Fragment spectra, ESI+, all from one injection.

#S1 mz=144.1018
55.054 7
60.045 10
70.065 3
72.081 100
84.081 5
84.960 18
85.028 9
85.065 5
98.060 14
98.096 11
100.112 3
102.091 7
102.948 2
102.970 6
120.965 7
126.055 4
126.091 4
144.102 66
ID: Composition C7H14NO2+; not identified further. Confidence 0.99. RT = 9.1 min.
Peak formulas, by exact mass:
  55.054 C4H7+ (loss of C3H7NO2)
  60.045 C2H6NO+ (loss of C5H8O)
  72.081 C4H10N+ (loss of C3H4O2)
  84.081 C5H10N+ (loss of C2H4O2)
  85.028 C4H5O2+ (loss of C3H9N)
  85.065 C5H9O+ (loss of C2H5NO)
  98.060 C5H8NO+ (loss of C2H6O)
  98.096 C6H12N+ (loss of CH2O2)
  102.091 C5H12NO+ (loss of C2H2O)
  144.102 C7H14NO2+ (precursor)

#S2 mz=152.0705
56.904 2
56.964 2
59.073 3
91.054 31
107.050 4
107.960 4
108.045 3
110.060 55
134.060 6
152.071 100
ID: Composition C8H10NO2+; not identified further. Confidence 1.00. RT = 9.1 min.
Peak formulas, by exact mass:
  91.054 C7H7+ (loss of CH3NO2)
  107.050 C7H7O+ (loss of CH3NO)
  108.045 C6H6NO+ (loss of C2H4O)
  110.060 C6H8NO+ (loss of C2H2O)
  134.060 C8H8NO+ (loss of H2O)
  152.071 C8H10NO2+ (precursor)

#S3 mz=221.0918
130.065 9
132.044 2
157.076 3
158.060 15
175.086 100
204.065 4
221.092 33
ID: Composition C11H13N2O3+; not identified further. Confidence 1.00. RT = 9.1 min.
Peak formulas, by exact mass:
  130.065 C9H8N+ (loss of C2H5NO3)
  158.060 C10H8NO+ (loss of CH5NO2)
  175.086 C10H11N2O+ (loss of CH2O2)
  204.065 C11H10NO3+ (loss of NH3)
  221.092 C11H13N2O3+ (precursor)

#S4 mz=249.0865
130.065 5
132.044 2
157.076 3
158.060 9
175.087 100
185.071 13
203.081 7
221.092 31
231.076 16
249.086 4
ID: Likely formula C12H12N2O4 ([M+H]+, ion C12H13N2O4+). Confidence 0.96. RT = 9.1 min.
Structure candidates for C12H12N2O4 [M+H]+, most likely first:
  45% 2-formamido-3-(5-hydroxy-1H-indol-3-yl)propanoic acid, O=CNC(Cc1c[nH]c2ccc(O)cc12)C(=O)O
  3% O=CNC(CC1C(=O)Nc2ccccc21)C(=O)O (in silico)
  52% none of these
Peak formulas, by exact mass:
  130.065 C9H8N+
  158.060 C10H8NO+ (loss of C2H5NO3)
  175.087 C10H11N2O+ (loss of C2H2O3)
  185.071 C11H9N2O+ (loss of CH2O2 + H2O)
  203.081 C11H11N2O2+ (loss of CH2O2)
  221.092 C11H13N2O3+ (loss of CO)
  231.076 C12H11N2O3+ (loss of H2O)
  249.086 C12H13N2O4+ (precursor)

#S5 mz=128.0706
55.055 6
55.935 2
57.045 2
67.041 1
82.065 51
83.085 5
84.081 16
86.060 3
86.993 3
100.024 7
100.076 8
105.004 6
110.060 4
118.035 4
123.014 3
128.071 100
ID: Composition C6H10NO2+; not identified further. Confidence 1.00. RT = 9.2 min.
Peak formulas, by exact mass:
  55.055 C4H7+ (loss of C2H3NO2)
  82.065 C5H8N+ (loss of CH2O2)
  84.081 C5H10N+ (loss of CO2)
  86.060 C4H8NO+ (loss of C2H2O)
  100.076 C5H10NO+ (loss of CO)
  110.060 C6H8NO+ (loss of H2O)
  128.071 C6H10NO2+ (precursor)

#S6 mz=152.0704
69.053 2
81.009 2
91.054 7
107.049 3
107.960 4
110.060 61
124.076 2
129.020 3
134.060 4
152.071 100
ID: Composition C8H10NO2+; not identified further. Confidence 1.00. RT = 9.2 min.
Peak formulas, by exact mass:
  91.054 C7H7+ (loss of CH3NO2)
  107.049 C7H7O+ (loss of CH3NO)
  110.060 C6H8NO+ (loss of C2H2O)
  124.076 C7H10NO+ (loss of CO)
  134.060 C8H8NO+ (loss of H2O)
  152.071 C8H10NO2+ (precursor)

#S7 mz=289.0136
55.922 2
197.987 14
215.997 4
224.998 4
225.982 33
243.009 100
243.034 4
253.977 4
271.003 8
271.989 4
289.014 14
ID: Likely formula C11H10Cl2N2O3 ([M+H]+, ion C11H11Cl2N2O3+). Likely class: Indoles and derivatives. Confidence 0.95. RT = 9.2 min.
Peak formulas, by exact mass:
  197.987 C9H6Cl2N+ (loss of C2H5NO3)
  215.997 C9H8Cl2NO+ (loss of C2H3NO2)
  224.998 C10H7Cl2N2+ (loss of CH2O2 + H2O)
  225.982 C10H6Cl2NO+ (loss of CH5NO2)
  243.009 C10H9Cl2N2O+ (loss of CH2O2)
  253.977 C11H6Cl2NO2+ (loss of H2O + NH3)
  271.003 C11H9Cl2N2O2+ (loss of H2O)
  289.014 C11H11Cl2N2O3+ (precursor)

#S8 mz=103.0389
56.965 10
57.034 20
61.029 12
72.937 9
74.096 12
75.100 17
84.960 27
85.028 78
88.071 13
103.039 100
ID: Likely formula C4H6O3 ([M+H]+, ion C4H7O3+). Confidence 0.95. RT = 9.2 min.
Structure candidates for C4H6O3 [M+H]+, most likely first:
  9% Acetoacetic acid, CC(=O)CC(=O)O
  6% O=C1CC(O)CO1
  5% 3,4-dihydroxybut-3-en-2-one, CC(=O)C(O)=CO
  80% none of these
Peak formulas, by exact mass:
  57.034 C3H5O+ (loss of CH2O2)
  61.029 C2H5O2+ (loss of C2H2O)
  85.028 C4H5O2+ (loss of H2O)
  103.039 C4H7O3+ (precursor)

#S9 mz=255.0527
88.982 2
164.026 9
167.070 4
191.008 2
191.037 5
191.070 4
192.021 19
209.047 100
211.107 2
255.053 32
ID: Likely formula C11H11ClN2O3 ([M+H]+, ion C11H12ClN2O3+). Confidence 0.91. RT = 9.3 min.
Structure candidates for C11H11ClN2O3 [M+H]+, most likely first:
  10% NC(CC1C(=O)Nc2cccc(Cl)c21)C(=O)O (in silico)
  4% NC(CC1C(=O)Nc2ccc(Cl)cc21)C(=O)O (in silico)
  86% none of these
Peak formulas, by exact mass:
  164.026 C9H7ClN+ (loss of C2H5NO3)
  167.070 C9H11O3+ (loss of C2HClN2)
  191.037 C10H8ClN2+ (loss of CH2O2 + H2O)
  191.070 C11H11O3+ (loss of HClN2)
  192.021 C10H7ClNO+ (loss of CH5NO2)
  209.047 C10H10ClN2O+ (loss of CH2O2)
  255.053 C11H12ClN2O3+ (precursor)

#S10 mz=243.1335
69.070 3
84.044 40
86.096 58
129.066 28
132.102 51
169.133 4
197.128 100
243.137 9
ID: Likely formula C11H18N2O4 ([M+H]+, ion C11H19N2O4+). Likely class: Carboxylic acids and derivatives. Confidence 0.84. RT = 9.3 min.
Structure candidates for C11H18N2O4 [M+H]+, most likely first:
  6% 3-(5-butan-2-yl-3,6-dioxopiperazin-2-yl)propanoic acid, CCC(C)C1NC(=O)C(CCC(=O)O)NC1=O
  6% PyroglutamylIsoleucine, CCC(C)C(NC(=O)C1CCC(=O)N1)C(=O)O
  5% Pyroglutamylleucine, CC(C)CC(NC(=O)C1CCC(=O)N1)C(=O)O
  83% none of these
Peak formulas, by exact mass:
  84.044 C4H6NO+
  86.096 C5H12N+
  129.066 C5H9N2O2+
  132.102 C6H14NO2+
  169.133 C9H17N2O+ (loss of C2H2O3)
  197.128 C10H17N2O2+ (loss of CH2O2)

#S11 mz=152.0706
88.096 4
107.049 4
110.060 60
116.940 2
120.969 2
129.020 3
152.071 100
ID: Composition C8H10NO2+; not identified further. Possibly formed in the source. Confidence 1.00. RT = 9.4 min.
Peak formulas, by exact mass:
  107.049 C7H7O+ (loss of CH3NO)
  110.060 C6H8NO+ (loss of C2H2O)
  152.071 C8H10NO2+ (precursor)

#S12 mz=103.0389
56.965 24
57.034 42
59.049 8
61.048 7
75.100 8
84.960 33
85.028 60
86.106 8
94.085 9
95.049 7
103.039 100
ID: Likely formula C4H6O3 ([M+H]+, ion C4H7O3+). Confidence 0.94. RT = 9.5 min.
Structure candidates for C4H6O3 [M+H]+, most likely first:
  9% Acetoacetic acid, CC(=O)CC(=O)O
  6% O=C1CC(O)CO1
  5% 3,4-dihydroxybut-3-en-2-one, CC(=O)C(O)=CO
  80% none of these
Peak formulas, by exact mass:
  57.034 C3H5O+ (loss of CH2O2)
  59.049 C3H7O+ (loss of CO2)
  85.028 C4H5O2+ (loss of H2O)
  103.039 C4H7O3+ (precursor)

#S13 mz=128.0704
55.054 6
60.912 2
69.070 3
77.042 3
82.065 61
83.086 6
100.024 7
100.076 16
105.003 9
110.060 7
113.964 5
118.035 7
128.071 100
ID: Composition C6H10NO2+; not identified further. Confidence 0.99. RT = 9.5 min.
Peak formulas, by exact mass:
  55.054 C4H7+ (loss of C2H3NO2)
  69.070 C5H9+ (loss of CHNO2)
  82.065 C5H8N+ (loss of CH2O2)
  100.076 C5H10NO+ (loss of CO)
  110.060 C6H8NO+ (loss of H2O)
  128.071 C6H10NO2+ (precursor)

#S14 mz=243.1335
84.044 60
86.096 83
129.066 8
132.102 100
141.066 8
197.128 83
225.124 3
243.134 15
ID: Likely formula C11H18N2O4 ([M+H]+, ion C11H19N2O4+). Confidence 0.82. RT = 9.5 min.
Structure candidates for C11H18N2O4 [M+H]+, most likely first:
  5% 3-(5-butan-2-yl-3,6-dioxopiperazin-2-yl)propanoic acid, CCC(C)C1NC(=O)C(CCC(=O)O)NC1=O
  5% PyroglutamylIsoleucine, CCC(C)C(NC(=O)C1CCC(=O)N1)C(=O)O
  5% Pyroglutamylleucine, CC(C)CC(NC(=O)C1CCC(=O)N1)C(=O)O
  85% none of these
Peak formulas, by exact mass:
  84.044 C4H6NO+
  86.096 C5H12N+
  129.066 C5H9N2O2+
  132.102 C6H14NO2+
  141.066 C6H9N2O2+
  197.128 C10H17N2O2+ (loss of CH2O2)
  243.134 C11H19N2O4+ (precursor)

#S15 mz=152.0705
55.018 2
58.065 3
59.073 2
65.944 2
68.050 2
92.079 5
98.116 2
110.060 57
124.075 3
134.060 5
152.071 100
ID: Composition C8H10NO2+; not identified further. Confidence 1.00. RT = 9.5 min.
Peak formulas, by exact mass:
  110.060 C6H8NO+ (loss of C2H2O)
  124.075 C7H10NO+ (loss of CO)
  134.060 C8H8NO+ (loss of H2O)
  152.071 C8H10NO2+ (precursor)

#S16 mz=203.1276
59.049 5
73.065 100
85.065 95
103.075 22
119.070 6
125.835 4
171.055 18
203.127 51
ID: Composition C10H19O4+; not identified further. Confidence 1.00. RT = 9.6 min.
Structure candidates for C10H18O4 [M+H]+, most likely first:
  18% 1,4-Butanediol diglycidyl ether, C(CCOCC1CO1)COCC1CO1
  82% none of these
Peak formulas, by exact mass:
  59.049 C3H7O+
  73.065 C4H9O+
  85.065 C5H9O+
  103.075 C5H11O2+
  119.070 C5H11O3+ (loss of C5H8O)
  203.127 C10H19O4+ (precursor)

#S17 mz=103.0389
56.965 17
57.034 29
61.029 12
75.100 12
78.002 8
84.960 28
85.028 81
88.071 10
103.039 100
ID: Likely formula C4H6O3 ([M+H]+, ion C4H7O3+). Confidence 0.96. RT = 9.6 min.
Structure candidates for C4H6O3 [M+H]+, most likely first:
  9% Acetoacetic acid, CC(=O)CC(=O)O
  6% O=C1CC(O)CO1
  5% 3,4-dihydroxybut-3-en-2-one, CC(=O)C(O)=CO
  80% none of these
Peak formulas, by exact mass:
  57.034 C3H5O+ (loss of CH2O2)
  61.029 C2H5O2+ (loss of C2H2O)
  85.028 C4H5O2+ (loss of H2O)
  103.039 C4H7O3+ (precursor)

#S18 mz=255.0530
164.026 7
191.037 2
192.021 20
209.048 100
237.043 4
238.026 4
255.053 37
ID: Likely formula C11H11ClN2O3 ([M+H]+, ion C11H12ClN2O3+). Confidence 0.92. RT = 9.6 min.
Structure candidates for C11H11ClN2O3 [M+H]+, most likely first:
  10% NC(CC1C(=O)Nc2cccc(Cl)c21)C(=O)O (in silico)
  4% NC(CC1C(=O)Nc2ccc(Cl)cc21)C(=O)O (in silico)
  86% none of these
Peak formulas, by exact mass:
  164.026 C9H7ClN+ (loss of C2H5NO3)
  192.021 C10H7ClNO+ (loss of CH5NO2)
  209.048 C10H10ClN2O+ (loss of CH2O2)
  255.053 C11H12ClN2O3+ (precursor)

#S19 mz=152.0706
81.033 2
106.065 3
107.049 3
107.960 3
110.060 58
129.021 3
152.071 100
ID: Composition C8H10NO2+; not identified further. Possibly formed in the source. Confidence 1.00. RT = 9.6 min.
Peak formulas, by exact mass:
  106.065 C7H8N+ (loss of CH2O2)
  107.049 C7H7O+ (loss of CH3NO)
  110.060 C6H8NO+ (loss of C2H2O)
  152.071 C8H10NO2+ (precursor)

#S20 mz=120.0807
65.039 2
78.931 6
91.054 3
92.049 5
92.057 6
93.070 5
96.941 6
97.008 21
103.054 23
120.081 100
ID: Composition C8H10N+; not identified further. Confidence 1.00. RT = 9.7 min.
Peak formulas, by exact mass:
  65.039 C5H5+ (loss of C3H5N)
  91.054 C7H7+ (loss of CH3N)
  92.049 C6H6N+ (loss of C2H4)
  93.070 C7H9+ (loss of HCN)
  103.054 C8H7+ (loss of NH3)
  120.081 C8H10N+ (precursor)

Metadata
Sample origin: Homo sapiens
Method: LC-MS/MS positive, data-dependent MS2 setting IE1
Material: serum
Project: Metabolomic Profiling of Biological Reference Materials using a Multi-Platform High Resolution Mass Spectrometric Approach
